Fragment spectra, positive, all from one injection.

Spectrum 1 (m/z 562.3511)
[562.3477, 1000] <precursor>
[560.3309, 45]
[545.3375, 36]
[544.3417, 59]
[397.2703, 97] <C24H38NaO3+ loss of C9H11NO2>
[259.0572, 28] <C12H12NaO5+>
[188.0681, 105] <C9H11NNaO2+>
Call: Phe-DCA, CC(CCC(=O)NC(Cc1ccccc1)C(=O)O)C1CCC2C3CCC4CC(O)CCC4(C)C3CC(O)C12C or a close isomer (C33H49NO5, [M+Na]+). Observed at 383 s.
Chance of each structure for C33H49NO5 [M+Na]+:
- 0.46 Phe-DCA, CC(CCC(=O)NC(Cc1ccccc1)C(=O)O)C1CCC2C3CCC4CC(O)CCC4(C)C3CC(O)C12C
- 0.06 Phenylalanine conjugated chenodeoxycholic acid, CC(CCC(=O)NC(Cc1ccccc1)C(=O)O)C1CCC2C3C(O)CC4CC(O)CCC4(C)C3CCC12C
- 0.04 CC(CCC(=O)NC(Cc1ccccc1)C(=O)O)C1CCC2C3C(O)CC4CCCCC4(C)C3CC(O)C12C (in silico)
- 0.44 not listed

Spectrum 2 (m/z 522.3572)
[522.3550, 171] <precursor>
[504.3555, 48]
[362.8096, 37]
[333.0687, 37]
[185.0764, 81]
[184.0736, 1000] <C5H15NO4P+>
[124.9975, 55]
[105.1092, 48]
[104.1060, 262] <C5H14NO+>
[86.0957, 41] <C5H12N+>
Call: lysophosphatidylcholine; LPC 18:1; C26H52NO7P; [M+H]+. Observed at 406 s.

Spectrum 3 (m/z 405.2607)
[405.2610, 1000] <precursor>
[293.1361, 37] <C14H22NaO5+ loss of C8H16>
[283.2628, 142] <C18H35O2+ loss of C4H3NaO3>
[187.1449, 37]
[161.1319, 34] <C12H17+>
[160.1231, 37]
[159.1184, 51]
[121.0649, 31] <C8H9O+>
Call: Likely formula C22H38O5 ([M+Na]+, ion C22H38NaO5+). Observed at 409 s.
Chance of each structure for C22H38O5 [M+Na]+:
- 0.05 Unoprostone, CCCCCCCC(=O)CCC1C(O)CC(O)C1CC=CCCCC(=O)O
- 0.04 dioctyl 2,3-dihydrofuran-4,5-dicarboxylate, CCCCCCCCOC(=O)C1=C(C(=O)OCCCCCCCC)OCC1
- 0.03 Triton X-45(n=4), CC(C)(C)CC(C)(C)c1ccc(OCCOCCOCCOCCO)cc1
- 0.88 not listed

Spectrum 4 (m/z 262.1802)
[262.1800, 1000] <precursor>
[246.1560, 29]
[245.1548, 121]
[220.1706, 99]
[220.1352, 51]
[219.1290, 44]
[206.1167, 93] <C12H16NO2+ loss of C4H8>
[205.1237, 53]
[189.0908, 283] <C12H13O2+ loss of C4H11N>
[179.1055, 127] <C11H15O2+ loss of C5H9N>
[165.1101, 49]
[165.0915, 40] <C10H13O2+ loss of C6H11N>
[164.1059, 129] <C10H14NO+ loss of C6H10O>
[164.0735, 47]
[162.0995, 51]
[161.0958, 367] <C11H13O+ loss of C5H11NO>
[159.0793, 30] <C11H11O+ loss of C5H13NO>
[149.0589, 81] <C9H9O2+ loss of C7H15N>
[148.0821, 54]
[147.0809, 171] <C10H11O+ loss of C6H13NO>
[146.0721, 98] <C10H10O+•>
[145.0653, 40] <C10H9O+ loss of C6H15NO>
[143.0848, 47] <C11H11+ loss of C5H13NO2>
[135.0811, 31] <C9H11O+ loss of C7H13NO>
[133.1003, 50] <C10H13+ loss of C6H11NO2>
[133.0634, 52]
[129.0695, 36] <C10H9+ loss of C6H15NO2>
[128.0621, 59] <C10H8+•>
[124.0861, 35]
[123.0448, 89] <C7H7O2+ loss of C9H17N>
[121.0646, 84] <C8H9O+ loss of C8H15NO>
[119.0879, 38]
[119.0500, 42] <C8H7O+ loss of C8H17NO>
[107.0514, 41]
[105.0684, 50]
[91.0549, 40] <C7H7+ loss of C9H17NO2>
Call: The ion is C16H24NO2+. Observed at 729 s.

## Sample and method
Organism: Acinonyx jubatus
Instrument: maXis
Study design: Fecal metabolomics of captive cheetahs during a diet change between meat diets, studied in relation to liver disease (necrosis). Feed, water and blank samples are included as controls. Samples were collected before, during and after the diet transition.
Sample: health: healthy; material: feces; method: C18 positive ESI maXis; time: revert
Title: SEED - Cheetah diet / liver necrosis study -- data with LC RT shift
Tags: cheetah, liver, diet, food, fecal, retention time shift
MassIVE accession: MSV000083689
